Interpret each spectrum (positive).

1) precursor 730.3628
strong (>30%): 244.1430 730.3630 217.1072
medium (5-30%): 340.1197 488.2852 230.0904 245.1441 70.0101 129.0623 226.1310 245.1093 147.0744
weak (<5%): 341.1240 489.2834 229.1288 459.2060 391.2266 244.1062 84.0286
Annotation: Best formula C38H45F2N9O4 as [M+H]+; not identified further. RT 3.0 min.

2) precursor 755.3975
strong (>30%): 229.1298 [C9H17N4O3+] 440.2428 212.0760
medium (5-30%): 441.2458 244.1061 230.1330 184.0771 316.1320 527.2414 86.0464 343.1830 755.3970 [C40H49F2N10O3+ (precursor)] 213.0798 70.0106 413.1940 203.0383 423.2134 309.1288
weak (<5%): 167.0483 472.2347 325.1708 226.0938 442.2462 738.3694 195.0478 528.2449 354.1537 553.3344 355.1494
Annotation: Formula C40H48F2N10O3 ([M+H]+), rings plus double bonds: 21. No structure assigned. RT 2.9 min.

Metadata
MS platform: impact HD
Study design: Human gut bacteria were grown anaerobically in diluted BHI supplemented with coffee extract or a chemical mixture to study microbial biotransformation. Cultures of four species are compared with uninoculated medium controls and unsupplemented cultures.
Medium: diluted BHI
Treatment: coffee extract
Time: 48 h
Setting: anaerobic
Extract: 50% methanol-water
Run type: medium control
Data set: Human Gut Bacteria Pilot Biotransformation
